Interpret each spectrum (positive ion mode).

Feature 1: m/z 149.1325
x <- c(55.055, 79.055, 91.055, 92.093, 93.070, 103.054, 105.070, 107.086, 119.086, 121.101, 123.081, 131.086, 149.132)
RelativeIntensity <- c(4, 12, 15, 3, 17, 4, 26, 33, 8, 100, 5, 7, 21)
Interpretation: Ion formula C11H17+; adduct and structure open. Estimated probability 1.00. Collision energy 27.5.
Peak assignments: m/z 149.132 precursor; m/z 121.101 C9H13+ (loss of C2H4); m/z 119.086 C9H11+ (loss of C2H6); m/z 107.086 C8H11+ (loss of C3H6); m/z 105.070 C8H9+ (loss of C3H8); m/z 93.070 C7H9+ (loss of C4H8); m/z 91.055 C7H7+ (loss of C4H10); m/z 79.055 C6H7+ (loss of C5H10); m/z 55.055 C4H7+ (loss of C7H10)

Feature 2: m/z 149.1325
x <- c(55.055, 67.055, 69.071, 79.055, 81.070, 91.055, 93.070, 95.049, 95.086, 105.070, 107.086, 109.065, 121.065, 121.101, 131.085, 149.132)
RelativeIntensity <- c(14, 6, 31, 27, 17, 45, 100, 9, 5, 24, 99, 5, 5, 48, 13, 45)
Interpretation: Ion formula C11H17+; adduct and structure open. Estimated probability 1.00. Collision energy 27.5.
Peak assignments: m/z 149.132 precursor; m/z 121.101 C9H13+ (loss of C2H4); m/z 107.086 C8H11+ (loss of C3H6); m/z 105.070 C8H9+ (loss of C3H8); m/z 95.086 C7H11+ (loss of C4H6); m/z 93.070 C7H9+ (loss of C4H8); m/z 91.055 C7H7+ (loss of C4H10); m/z 81.070 C6H9+ (loss of C5H8); m/z 79.055 C6H7+ (loss of C5H10); m/z 69.071 C5H9+ (loss of C6H8); m/z 67.055 C5H7+ (loss of C6H10); m/z 55.055 C4H7+ (loss of C7H10)

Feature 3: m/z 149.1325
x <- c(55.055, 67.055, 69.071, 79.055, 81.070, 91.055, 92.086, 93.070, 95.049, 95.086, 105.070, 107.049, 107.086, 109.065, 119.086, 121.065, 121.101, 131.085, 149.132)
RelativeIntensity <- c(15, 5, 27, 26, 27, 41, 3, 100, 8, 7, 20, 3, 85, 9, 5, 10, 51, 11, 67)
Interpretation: Ion formula C11H17+; adduct and structure open. Estimated probability 1.00. Collision energy 27.5.
Peak assignments: m/z 149.132 precursor; m/z 121.101 C9H13+ (loss of C2H4); m/z 119.086 C9H11+ (loss of C2H6); m/z 107.086 C8H11+ (loss of C3H6); m/z 105.070 C8H9+ (loss of C3H8); m/z 95.086 C7H11+ (loss of C4H6); m/z 93.070 C7H9+ (loss of C4H8); m/z 91.055 C7H7+ (loss of C4H10); m/z 81.070 C6H9+ (loss of C5H8); m/z 79.055 C6H7+ (loss of C5H10); m/z 69.071 C5H9+ (loss of C6H8); m/z 67.055 C5H7+ (loss of C6H10); m/z 55.055 C4H7+ (loss of C7H10)

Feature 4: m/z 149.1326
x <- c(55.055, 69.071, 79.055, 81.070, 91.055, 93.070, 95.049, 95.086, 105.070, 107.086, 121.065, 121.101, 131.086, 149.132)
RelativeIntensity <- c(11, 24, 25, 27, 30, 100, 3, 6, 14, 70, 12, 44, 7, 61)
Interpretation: Ion formula C11H17+; adduct and structure open. Estimated probability 1.00. Collision energy 27.5.
Peak assignments: m/z 149.132 precursor; m/z 121.101 C9H13+ (loss of C2H4); m/z 107.086 C8H11+ (loss of C3H6); m/z 105.070 C8H9+ (loss of C3H8); m/z 95.086 C7H11+ (loss of C4H6); m/z 93.070 C7H9+ (loss of C4H8); m/z 91.055 C7H7+ (loss of C4H10); m/z 81.070 C6H9+ (loss of C5H8); m/z 79.055 C6H7+ (loss of C5H10); m/z 69.071 C5H9+ (loss of C6H8); m/z 55.055 C4H7+ (loss of C7H10)

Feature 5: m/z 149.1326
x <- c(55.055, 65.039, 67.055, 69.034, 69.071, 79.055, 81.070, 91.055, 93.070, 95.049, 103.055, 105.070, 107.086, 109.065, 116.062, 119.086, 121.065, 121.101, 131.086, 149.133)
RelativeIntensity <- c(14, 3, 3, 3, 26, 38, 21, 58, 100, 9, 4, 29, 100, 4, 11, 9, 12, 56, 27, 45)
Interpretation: Ion formula C11H17+; adduct and structure open. Estimated probability 1.00. Collision energy 27.5.
Peak assignments: m/z 149.133 precursor; m/z 121.101 C9H13+ (loss of C2H4); m/z 119.086 C9H11+ (loss of C2H6); m/z 107.086 C8H11+ (loss of C3H6); m/z 105.070 C8H9+ (loss of C3H8); m/z 93.070 C7H9+ (loss of C4H8); m/z 91.055 C7H7+ (loss of C4H10); m/z 81.070 C6H9+ (loss of C5H8); m/z 79.055 C6H7+ (loss of C5H10); m/z 69.071 C5H9+ (loss of C6H8); m/z 55.055 C4H7+ (loss of C7H10)

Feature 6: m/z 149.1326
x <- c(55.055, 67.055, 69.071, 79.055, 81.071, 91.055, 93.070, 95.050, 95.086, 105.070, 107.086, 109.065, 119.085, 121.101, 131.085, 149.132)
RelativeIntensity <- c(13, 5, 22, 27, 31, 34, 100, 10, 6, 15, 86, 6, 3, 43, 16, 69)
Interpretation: Ion formula C11H17+; adduct and structure open. Estimated probability 1.00. Collision energy 27.5.
Peak assignments: m/z 149.132 precursor; m/z 121.101 C9H13+ (loss of C2H4); m/z 107.086 C8H11+ (loss of C3H6); m/z 105.070 C8H9+ (loss of C3H8); m/z 95.086 C7H11+ (loss of C4H6); m/z 93.070 C7H9+ (loss of C4H8); m/z 91.055 C7H7+ (loss of C4H10); m/z 81.071 C6H9+ (loss of C5H8); m/z 79.055 C6H7+ (loss of C5H10); m/z 69.071 C5H9+ (loss of C6H8); m/z 67.055 C5H7+ (loss of C6H10); m/z 55.055 C4H7+ (loss of C7H10)

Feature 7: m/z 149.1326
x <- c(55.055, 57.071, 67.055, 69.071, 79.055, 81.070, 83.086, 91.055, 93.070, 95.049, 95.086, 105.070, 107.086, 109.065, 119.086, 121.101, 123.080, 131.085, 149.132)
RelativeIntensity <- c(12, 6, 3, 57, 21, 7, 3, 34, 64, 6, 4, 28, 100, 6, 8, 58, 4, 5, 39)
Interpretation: Ion formula C11H17+; adduct and structure open. Estimated probability 1.00. Collision energy 27.5.
Peak assignments: m/z 149.132 precursor; m/z 121.101 C9H13+ (loss of C2H4); m/z 119.086 C9H11+ (loss of C2H6); m/z 107.086 C8H11+ (loss of C3H6); m/z 105.070 C8H9+ (loss of C3H8); m/z 93.070 C7H9+ (loss of C4H8); m/z 91.055 C7H7+ (loss of C4H10); m/z 81.070 C6H9+ (loss of C5H8); m/z 79.055 C6H7+ (loss of C5H10); m/z 69.071 C5H9+ (loss of C6H8); m/z 57.071 C4H9+ (loss of C7H8); m/z 55.055 C4H7+ (loss of C7H10)

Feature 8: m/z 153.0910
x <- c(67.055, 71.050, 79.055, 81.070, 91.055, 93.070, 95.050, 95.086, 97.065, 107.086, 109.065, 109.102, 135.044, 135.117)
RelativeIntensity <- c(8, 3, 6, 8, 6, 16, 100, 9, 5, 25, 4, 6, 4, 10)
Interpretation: Ion formula C9H13O2+; adduct and structure open. Estimated probability 1.00. Collision energy 27.5.
Peak assignments: m/z 109.102 C8H13+ (loss of CO2); m/z 107.086 C8H11+ (loss of CH2O2); m/z 97.065 C6H9O+ (loss of C3H4O); m/z 95.086 C7H11+ (loss of C2H2O2); m/z 95.050 C6H7O+ (loss of C3H6O); m/z 93.070 C7H9+ (loss of C2H4O2); m/z 91.055 C7H7+ (loss of C2H6O2); m/z 81.070 C6H9+ (loss of C3H4O2); m/z 79.055 C6H7+ (loss of C3H6O2); m/z 67.055 C5H7+ (loss of C4H6O2)

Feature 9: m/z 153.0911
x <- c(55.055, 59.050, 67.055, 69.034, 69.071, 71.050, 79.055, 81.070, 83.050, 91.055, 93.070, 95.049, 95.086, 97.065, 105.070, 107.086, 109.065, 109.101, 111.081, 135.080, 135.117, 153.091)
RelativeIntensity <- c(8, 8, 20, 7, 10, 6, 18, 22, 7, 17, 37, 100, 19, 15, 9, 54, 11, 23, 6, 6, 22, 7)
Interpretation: Ion formula C9H13O2+; adduct and structure open. Estimated probability 1.00. Collision energy 27.5.
Peak assignments: m/z 153.091 precursor; m/z 135.080 C9H11O+ (loss of H2O); m/z 111.081 C7H11O+ (loss of C2H2O); m/z 109.101 C8H13+ (loss of CO2); m/z 109.065 C7H9O+ (loss of C2H4O); m/z 107.086 C8H11+ (loss of CH2O2); m/z 105.070 C8H9+ (loss of CH4O2); m/z 97.065 C6H9O+ (loss of C3H4O); m/z 95.086 C7H11+ (loss of C2H2O2); m/z 95.049 C6H7O+ (loss of C3H6O); m/z 93.070 C7H9+ (loss of C2H4O2); m/z 91.055 C7H7+ (loss of C2H6O2); m/z 83.050 C5H7O+ (loss of C4H6O); m/z 81.070 C6H9+ (loss of C3H4O2); m/z 79.055 C6H7+ (loss of C3H6O2); m/z 71.050 C4H7O+ (loss of C5H6O); m/z 69.071 C5H9+ (loss of C4H4O2); m/z 69.034 C4H5O+ (loss of C5H8O); m/z 67.055 C5H7+ (loss of C4H6O2); m/z 59.050 C3H7O+ (loss of C6H6O); m/z 55.055 C4H7+ (loss of C5H6O2)

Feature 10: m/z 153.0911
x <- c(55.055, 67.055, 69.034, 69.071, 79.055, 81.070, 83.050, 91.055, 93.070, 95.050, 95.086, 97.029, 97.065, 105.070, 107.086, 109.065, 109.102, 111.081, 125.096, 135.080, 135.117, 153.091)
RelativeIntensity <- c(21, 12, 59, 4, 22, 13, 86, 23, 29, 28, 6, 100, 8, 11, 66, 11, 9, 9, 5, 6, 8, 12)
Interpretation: Ion formula C9H13O2+; adduct and structure open. Estimated probability 1.00. Collision energy 27.5.
Peak assignments: m/z 153.091 precursor; m/z 135.080 C9H11O+ (loss of H2O); m/z 125.096 C8H13O+ (loss of CO); m/z 111.081 C7H11O+ (loss of C2H2O); m/z 109.102 C8H13+ (loss of CO2); m/z 109.065 C7H9O+ (loss of C2H4O); m/z 107.086 C8H11+ (loss of CH2O2); m/z 105.070 C8H9+ (loss of CH4O2); m/z 97.065 C6H9O+ (loss of C3H4O); m/z 97.029 C5H5O2+ (loss of C4H8); m/z 95.086 C7H11+ (loss of C2H2O2); m/z 95.050 C6H7O+ (loss of C3H6O); m/z 93.070 C7H9+ (loss of C2H4O2); m/z 91.055 C7H7+ (loss of C2H6O2); m/z 83.050 C5H7O+ (loss of C4H6O); m/z 81.070 C6H9+ (loss of C3H4O2); m/z 79.055 C6H7+ (loss of C3H6O2); m/z 69.034 C4H5O+ (loss of C5H8O); m/z 67.055 C5H7+ (loss of C4H6O2); m/z 55.055 C4H7+ (loss of C5H6O2)

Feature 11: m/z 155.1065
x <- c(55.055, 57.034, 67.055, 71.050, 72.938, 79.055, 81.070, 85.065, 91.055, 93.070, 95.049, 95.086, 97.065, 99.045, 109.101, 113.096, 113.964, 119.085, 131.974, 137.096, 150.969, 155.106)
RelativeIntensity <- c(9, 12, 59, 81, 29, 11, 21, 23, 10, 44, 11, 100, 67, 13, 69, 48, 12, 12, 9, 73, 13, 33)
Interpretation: Ion C9H15O2+, likely [M+H]+ of C9H14O2; structure open. Estimated probability 0.80. Collision energy 27.5.
Structure candidates for C9H14O2 [M+H]+, most likely first: 5-pent-1-enyloxolan-2-one, CCCC=CC1CCC(=O)O1: 0.21; other: 0.79
Peak assignments: m/z 155.106 precursor; m/z 137.096 C9H13O+ (loss of H2O); m/z 119.085 C9H11+ (loss of 2 H2O); m/z 113.096 C7H13O+ (loss of C2H2O); m/z 109.101 C8H13+ (loss of CH2O2); m/z 99.045 C5H7O2+ (loss of C4H8); m/z 97.065 C6H9O+ (loss of C3H6O); m/z 95.086 C7H11+ (loss of C2H4O2); m/z 95.049 C6H7O+ (loss of C3H8O); m/z 93.070 C7H9+ (loss of C2H6O2); m/z 91.055 C7H7+ (loss of C2H8O2); m/z 85.065 C5H9O+ (loss of C4H6O); m/z 81.070 C6H9+ (loss of C3H6O2); m/z 79.055 C6H7+ (loss of C3H8O2); m/z 71.050 C4H7O+ (loss of C5H8O); m/z 67.055 C5H7+ (loss of C4H8O2); m/z 57.034 C3H5O+ (loss of C6H10O); m/z 55.055 C4H7+

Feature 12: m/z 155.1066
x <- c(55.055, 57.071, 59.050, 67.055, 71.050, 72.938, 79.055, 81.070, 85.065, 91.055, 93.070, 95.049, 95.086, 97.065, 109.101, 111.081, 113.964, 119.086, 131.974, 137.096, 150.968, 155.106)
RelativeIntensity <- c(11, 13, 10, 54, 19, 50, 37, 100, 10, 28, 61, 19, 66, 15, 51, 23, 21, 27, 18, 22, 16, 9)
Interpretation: Ion formula C9H15O2+; adduct and structure open. Estimated probability 1.00. Collision energy 27.5.
Peak assignments: m/z 155.106 precursor; m/z 137.096 C9H13O+ (loss of H2O); m/z 119.086 C9H11+ (loss of 2 H2O); m/z 111.081 C7H11O+ (loss of C2H4O); m/z 109.101 C8H13+ (loss of CH2O2); m/z 97.065 C6H9O+ (loss of C3H6O); m/z 95.086 C7H11+ (loss of C2H4O2); m/z 95.049 C6H7O+ (loss of C3H8O); m/z 93.070 C7H9+ (loss of C2H6O2); m/z 91.055 C7H7+ (loss of C2H8O2); m/z 85.065 C5H9O+ (loss of C4H6O); m/z 81.070 C6H9+ (loss of C3H6O2); m/z 79.055 C6H7+ (loss of C3H8O2); m/z 71.050 C4H7O+ (loss of C5H8O); m/z 67.055 C5H7+ (loss of C4H8O2); m/z 59.050 C3H7O+ (loss of C6H8O); m/z 57.071 C4H9+ (loss of C5H6O2); m/z 55.055 C4H7+

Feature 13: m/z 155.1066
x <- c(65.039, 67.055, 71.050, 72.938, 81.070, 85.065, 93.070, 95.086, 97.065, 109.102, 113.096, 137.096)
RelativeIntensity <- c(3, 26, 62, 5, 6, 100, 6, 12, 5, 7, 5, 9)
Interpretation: Ion C9H15O2+, likely [M+H]+ of C9H14O2; structure open. Estimated probability 0.85. Collision energy 27.5.
Peak assignments: m/z 137.096 C9H13O+ (loss of H2O); m/z 113.096 C7H13O+ (loss of C2H2O); m/z 109.102 C8H13+ (loss of CH2O2); m/z 97.065 C6H9O+ (loss of C3H6O); m/z 95.086 C7H11+ (loss of C2H4O2); m/z 93.070 C7H9+ (loss of C2H6O2); m/z 85.065 C5H9O+ (loss of C4H6O); m/z 81.070 C6H9+ (loss of C3H6O2); m/z 71.050 C4H7O+ (loss of C5H8O); m/z 67.055 C5H7+ (loss of C4H8O2)

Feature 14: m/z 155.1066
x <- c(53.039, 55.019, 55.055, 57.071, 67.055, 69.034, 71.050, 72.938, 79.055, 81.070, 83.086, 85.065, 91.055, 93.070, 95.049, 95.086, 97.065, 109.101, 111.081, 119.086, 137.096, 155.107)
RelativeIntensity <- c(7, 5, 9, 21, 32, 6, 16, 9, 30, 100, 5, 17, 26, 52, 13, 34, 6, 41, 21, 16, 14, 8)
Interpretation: Ion C9H15O2+, likely [M+H]+ of C9H14O2; structure open. Estimated probability 0.88. Collision energy 27.5.
Structure candidates for C9H14O2 [M+H]+, most likely first: 3-ethyl-2-ethylidenepentanedial, CC=C(C=O)C(CC)CC=O: 0.06; 5,5-dimethyl-3-methylideneoxepan-2-one, C=C1CC(C)(C)CCOC1=O: 0.03; 3-methylidene-4-propan-2-yloxan-2-one, C=C1C(=O)OCCC1C(C)C: 0.03; other: 0.88
Peak assignments: m/z 155.107 precursor; m/z 137.096 C9H13O+ (loss of H2O); m/z 119.086 C9H11+ (loss of 2 H2O); m/z 111.081 C7H11O+ (loss of C2H4O); m/z 109.101 C8H13+ (loss of CH2O2); m/z 97.065 C6H9O+ (loss of C3H6O); m/z 95.086 C7H11+ (loss of C2H4O2); m/z 95.049 C6H7O+ (loss of C3H8O); m/z 93.070 C7H9+ (loss of C2H6O2); m/z 91.055 C7H7+ (loss of C2H8O2); m/z 85.065 C5H9O+ (loss of C4H6O); m/z 83.086 C6H11+ (loss of C3H4O2); m/z 81.070 C6H9+ (loss of C3H6O2); m/z 79.055 C6H7+ (loss of C3H8O2); m/z 71.050 C4H7O+ (loss of C5H8O); m/z 69.034 C4H5O+ (loss of C5H10O); m/z 67.055 C5H7+ (loss of C4H8O2); m/z 57.071 C4H9+ (loss of C5H6O2); m/z 55.055 C4H7+; m/z 55.019 C3H3O+; m/z 53.039 C4H5+

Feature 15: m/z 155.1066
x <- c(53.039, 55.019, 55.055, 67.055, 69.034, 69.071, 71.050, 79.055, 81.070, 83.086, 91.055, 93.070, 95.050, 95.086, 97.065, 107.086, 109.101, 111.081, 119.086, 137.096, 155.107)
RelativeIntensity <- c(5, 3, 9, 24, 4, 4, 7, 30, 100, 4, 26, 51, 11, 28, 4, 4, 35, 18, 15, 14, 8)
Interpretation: Ion C9H15O2+, likely [M+H]+ of C9H14O2; structure open. Estimated probability 0.83. Collision energy 27.5.
Peak assignments: m/z 155.107 precursor; m/z 137.096 C9H13O+ (loss of H2O); m/z 119.086 C9H11+ (loss of 2 H2O); m/z 111.081 C7H11O+ (loss of C2H4O); m/z 109.101 C8H13+ (loss of CH2O2); m/z 107.086 C8H11+ (loss of CH4O2); m/z 95.086 C7H11+ (loss of C2H4O2); m/z 95.050 C6H7O+ (loss of C3H8O); m/z 93.070 C7H9+ (loss of C2H6O2); m/z 91.055 C7H7+ (loss of C2H8O2); m/z 81.070 C6H9+ (loss of C3H6O2); m/z 79.055 C6H7+ (loss of C3H8O2); m/z 71.050 C4H7O+ (loss of C5H8O); m/z 69.034 C4H5O+ (loss of C5H10O); m/z 67.055 C5H7+ (loss of C4H8O2); m/z 55.055 C4H7+; m/z 53.039 C4H5+

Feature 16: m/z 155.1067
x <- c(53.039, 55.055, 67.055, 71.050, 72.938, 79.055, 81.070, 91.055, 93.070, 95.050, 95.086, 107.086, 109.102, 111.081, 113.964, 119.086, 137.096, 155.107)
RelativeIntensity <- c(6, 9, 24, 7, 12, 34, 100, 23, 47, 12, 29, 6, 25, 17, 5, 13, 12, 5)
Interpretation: Ion C9H15O2+, likely [M+H]+ of C9H14O2; structure open. Estimated probability 0.83. Collision energy 27.5.
Peak assignments: m/z 155.107 precursor; m/z 137.096 C9H13O+ (loss of H2O); m/z 119.086 C9H11+ (loss of 2 H2O); m/z 111.081 C7H11O+ (loss of C2H4O); m/z 109.102 C8H13+ (loss of CH2O2); m/z 107.086 C8H11+ (loss of CH4O2); m/z 95.086 C7H11+ (loss of C2H4O2); m/z 95.050 C6H7O+ (loss of C3H8O); m/z 93.070 C7H9+ (loss of C2H6O2); m/z 91.055 C7H7+ (loss of C2H8O2); m/z 81.070 C6H9+ (loss of C3H6O2); m/z 79.055 C6H7+ (loss of C3H8O2); m/z 71.050 C4H7O+ (loss of C5H8O); m/z 67.055 C5H7+ (loss of C4H8O2); m/z 55.055 C4H7+; m/z 53.039 C4H5+

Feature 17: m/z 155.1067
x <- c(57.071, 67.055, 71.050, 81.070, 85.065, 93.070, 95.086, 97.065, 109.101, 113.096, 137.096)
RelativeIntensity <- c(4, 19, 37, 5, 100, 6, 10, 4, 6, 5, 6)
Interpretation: Ion formula C9H15O2+; adduct and structure open. Estimated probability 1.00. Collision energy 27.5.
Peak assignments: m/z 137.096 C9H13O+ (loss of H2O); m/z 113.096 C7H13O+ (loss of C2H2O); m/z 109.101 C8H13+ (loss of CH2O2); m/z 95.086 C7H11+ (loss of C2H4O2); m/z 93.070 C7H9+ (loss of C2H6O2); m/z 85.065 C5H9O+ (loss of C4H6O); m/z 81.070 C6H9+ (loss of C3H6O2); m/z 71.050 C4H7O+ (loss of C5H8O); m/z 67.055 C5H7+ (loss of C4H8O2); m/z 57.071 C4H9+ (loss of C5H6O2)

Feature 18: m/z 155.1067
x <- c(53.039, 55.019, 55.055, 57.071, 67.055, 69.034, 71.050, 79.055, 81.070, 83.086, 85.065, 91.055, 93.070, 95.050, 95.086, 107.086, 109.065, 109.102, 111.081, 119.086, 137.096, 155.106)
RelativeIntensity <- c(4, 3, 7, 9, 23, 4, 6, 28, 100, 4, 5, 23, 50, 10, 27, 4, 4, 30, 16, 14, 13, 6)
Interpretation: Ion C9H15O2+, likely [M+H]+ of C9H14O2; structure open. Estimated probability 0.83. Collision energy 27.5.
Peak assignments: m/z 155.106 precursor; m/z 137.096 C9H13O+ (loss of H2O); m/z 119.086 C9H11+ (loss of 2 H2O); m/z 111.081 C7H11O+ (loss of C2H4O); m/z 109.102 C8H13+ (loss of CH2O2); m/z 95.086 C7H11+ (loss of C2H4O2); m/z 95.050 C6H7O+ (loss of C3H8O); m/z 93.070 C7H9+ (loss of C2H6O2); m/z 91.055 C7H7+ (loss of C2H8O2); m/z 85.065 C5H9O+ (loss of C4H6O); m/z 83.086 C6H11+ (loss of C3H4O2); m/z 81.070 C6H9+ (loss of C3H6O2); m/z 79.055 C6H7+ (loss of C3H8O2); m/z 71.050 C4H7O+ (loss of C5H8O); m/z 67.055 C5H7+ (loss of C4H8O2); m/z 57.071 C4H9+ (loss of C5H6O2); m/z 55.055 C4H7+; m/z 53.039 C4H5+

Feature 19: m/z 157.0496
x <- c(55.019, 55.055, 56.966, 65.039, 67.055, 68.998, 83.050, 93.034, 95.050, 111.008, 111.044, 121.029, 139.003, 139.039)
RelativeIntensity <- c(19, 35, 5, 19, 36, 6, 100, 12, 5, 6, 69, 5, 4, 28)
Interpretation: Ion C7H9O4+, likely [M+H]+ of C7H8O4; structure open. Estimated probability 0.94. Collision energy 27.5.
Structure candidates for C7H8O4 [M+H]+, most likely first: 2,5-bis(hydroxymethyl)pyran-4-one, O=c1cc(CO)occ1CO: 0.08; 3-hydroxy-2-(hydroxymethyl)-6-methylpyran-4-one, Cc1cc(=O)c(O)c(CO)o1: 0.04; 3-hydroxy-6-(hydroxymethyl)-2-methylpyran-4-one, Cc1oc(CO)cc(=O)c1O: 0.04; other: 0.84
Peak assignments: m/z 139.039 C7H7O3+ (loss of H2O); m/z 121.029 C7H5O2+ (loss of 2 H2O); m/z 111.044 C6H7O2+ (loss of CH2O2); m/z 111.008 C5H3O3+ (loss of C2H6O); m/z 95.050 C6H7O+ (loss of CH2O3); m/z 93.034 C6H5O+ (loss of CH2O2 + H2O); m/z 83.050 C5H7O+ (loss of C2H2O3); m/z 68.998 C3HO2+ (loss of C4H8O2); m/z 67.055 C5H7+ (loss of C2H2O4); m/z 65.039 C5H5+ (loss of C2H4O4); m/z 55.055 C4H7+; m/z 55.019 C3H3O+

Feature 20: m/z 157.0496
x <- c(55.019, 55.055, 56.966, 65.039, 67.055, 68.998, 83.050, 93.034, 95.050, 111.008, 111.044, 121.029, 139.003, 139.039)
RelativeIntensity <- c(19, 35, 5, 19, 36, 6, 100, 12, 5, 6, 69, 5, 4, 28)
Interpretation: Ion C7H9O4+, likely [M+H]+ of C7H8O4; structure open. Estimated probability 0.94. Collision energy 27.5.
Structure candidates for C7H8O4 [M+H]+, most likely first: 2,5-bis(hydroxymethyl)pyran-4-one, O=c1cc(CO)occ1CO: 0.08; 3-hydroxy-2-(hydroxymethyl)-6-methylpyran-4-one, Cc1cc(=O)c(O)c(CO)o1: 0.04; 3-hydroxy-6-(hydroxymethyl)-2-methylpyran-4-one, Cc1oc(CO)cc(=O)c1O: 0.04; other: 0.84
Peak assignments: m/z 139.039 C7H7O3+ (loss of H2O); m/z 121.029 C7H5O2+ (loss of 2 H2O); m/z 111.044 C6H7O2+ (loss of CH2O2); m/z 111.008 C5H3O3+ (loss of C2H6O); m/z 95.050 C6H7O+ (loss of CH2O3); m/z 93.034 C6H5O+ (loss of CH2O2 + H2O); m/z 83.050 C5H7O+ (loss of C2H2O3); m/z 68.998 C3HO2+ (loss of C4H8O2); m/z 67.055 C5H7+ (loss of C2H2O4); m/z 65.039 C5H5+ (loss of C2H4O4); m/z 55.055 C4H7+; m/z 55.019 C3H3O+

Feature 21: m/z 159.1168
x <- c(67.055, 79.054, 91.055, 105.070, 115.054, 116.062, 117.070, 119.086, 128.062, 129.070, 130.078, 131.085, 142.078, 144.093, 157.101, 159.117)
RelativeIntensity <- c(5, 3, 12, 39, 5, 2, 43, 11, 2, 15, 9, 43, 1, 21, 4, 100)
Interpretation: Ion formula C12H15+; adduct and structure open. Estimated probability 1.00. Collision energy 27.5.
Peak assignments: m/z 159.117 precursor; m/z 144.093 C11H12+•; m/z 131.085 C10H11+ (loss of C2H4); m/z 130.078 C10H10+•; m/z 129.070 C10H9+ (loss of C2H6); m/z 119.086 C9H11+ (loss of C3H4); m/z 117.070 C9H9+ (loss of C3H6); m/z 115.054 C9H7+ (loss of C3H8); m/z 105.070 C8H9+ (loss of C4H6); m/z 91.055 C7H7+ (loss of C5H8); m/z 79.054 C6H7+ (loss of C6H8); m/z 67.055 C5H7+ (loss of C7H8)

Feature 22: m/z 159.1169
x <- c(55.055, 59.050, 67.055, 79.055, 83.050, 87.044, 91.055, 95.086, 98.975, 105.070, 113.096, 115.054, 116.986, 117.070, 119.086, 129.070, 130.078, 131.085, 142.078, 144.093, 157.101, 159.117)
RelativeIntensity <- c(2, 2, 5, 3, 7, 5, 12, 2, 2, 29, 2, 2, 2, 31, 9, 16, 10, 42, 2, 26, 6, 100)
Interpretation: Ion formula C12H15+; adduct and structure open. Estimated probability 1.00. Collision energy 27.5.
Peak assignments: m/z 159.117 precursor; m/z 144.093 C11H12+•; m/z 131.085 C10H11+ (loss of C2H4); m/z 130.078 C10H10+•; m/z 129.070 C10H9+ (loss of C2H6); m/z 119.086 C9H11+ (loss of C3H4); m/z 117.070 C9H9+ (loss of C3H6); m/z 115.054 C9H7+ (loss of C3H8); m/z 105.070 C8H9+ (loss of C4H6); m/z 95.086 C7H11+ (loss of C5H4); m/z 91.055 C7H7+ (loss of C5H8); m/z 79.055 C6H7+ (loss of C6H8); m/z 67.055 C5H7+ (loss of C7H8); m/z 55.055 C4H7+

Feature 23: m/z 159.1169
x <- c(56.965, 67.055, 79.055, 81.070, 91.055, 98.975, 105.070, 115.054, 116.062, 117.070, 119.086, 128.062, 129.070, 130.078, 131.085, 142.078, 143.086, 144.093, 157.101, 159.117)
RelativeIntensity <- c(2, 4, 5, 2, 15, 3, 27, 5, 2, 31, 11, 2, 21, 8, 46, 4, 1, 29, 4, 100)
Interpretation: Ion formula C12H15+; adduct and structure open. Estimated probability 1.00. Collision energy 27.5.
Peak assignments: m/z 159.117 precursor; m/z 144.093 C11H12+•; m/z 131.085 C10H11+ (loss of C2H4); m/z 130.078 C10H10+•; m/z 129.070 C10H9+ (loss of C2H6); m/z 119.086 C9H11+ (loss of C3H4); m/z 117.070 C9H9+ (loss of C3H6); m/z 115.054 C9H7+ (loss of C3H8); m/z 105.070 C8H9+ (loss of C4H6); m/z 91.055 C7H7+ (loss of C5H8); m/z 81.070 C6H9+ (loss of C6H6); m/z 79.055 C6H7+ (loss of C6H8); m/z 67.055 C5H7+ (loss of C7H8)

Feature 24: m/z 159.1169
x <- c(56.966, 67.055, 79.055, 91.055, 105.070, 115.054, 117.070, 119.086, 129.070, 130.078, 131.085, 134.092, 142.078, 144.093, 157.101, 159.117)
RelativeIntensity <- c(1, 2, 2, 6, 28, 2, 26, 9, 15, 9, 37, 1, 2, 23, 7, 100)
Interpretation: Ion formula C12H15+; adduct and structure open. Estimated probability 1.00. Collision energy 27.5.
Peak assignments: m/z 159.117 precursor; m/z 144.093 C11H12+•; m/z 131.085 C10H11+ (loss of C2H4); m/z 130.078 C10H10+•; m/z 129.070 C10H9+ (loss of C2H6); m/z 119.086 C9H11+ (loss of C3H4); m/z 117.070 C9H9+ (loss of C3H6); m/z 115.054 C9H7+ (loss of C3H8); m/z 105.070 C8H9+ (loss of C4H6); m/z 91.055 C7H7+ (loss of C5H8); m/z 79.055 C6H7+ (loss of C6H8); m/z 67.055 C5H7+ (loss of C7H8)

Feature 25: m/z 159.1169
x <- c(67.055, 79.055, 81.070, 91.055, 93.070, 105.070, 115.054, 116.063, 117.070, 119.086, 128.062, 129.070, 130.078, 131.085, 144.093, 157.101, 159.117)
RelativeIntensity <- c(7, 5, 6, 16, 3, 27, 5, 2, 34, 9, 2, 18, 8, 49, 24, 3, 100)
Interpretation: Ion formula C12H15+; adduct and structure open. Estimated probability 1.00. Collision energy 27.5.
Peak assignments: m/z 159.117 precursor; m/z 144.093 C11H12+•; m/z 131.085 C10H11+ (loss of C2H4); m/z 130.078 C10H10+•; m/z 129.070 C10H9+ (loss of C2H6); m/z 119.086 C9H11+ (loss of C3H4); m/z 117.070 C9H9+ (loss of C3H6); m/z 115.054 C9H7+ (loss of C3H8); m/z 105.070 C8H9+ (loss of C4H6); m/z 93.070 C7H9+ (loss of C5H6); m/z 91.055 C7H7+ (loss of C5H8); m/z 81.070 C6H9+ (loss of C6H6); m/z 79.055 C6H7+ (loss of C6H8); m/z 67.055 C5H7+ (loss of C7H8)

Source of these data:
Organism listed for the study: Illicium henryi
Instrument: Q Exactive
Title: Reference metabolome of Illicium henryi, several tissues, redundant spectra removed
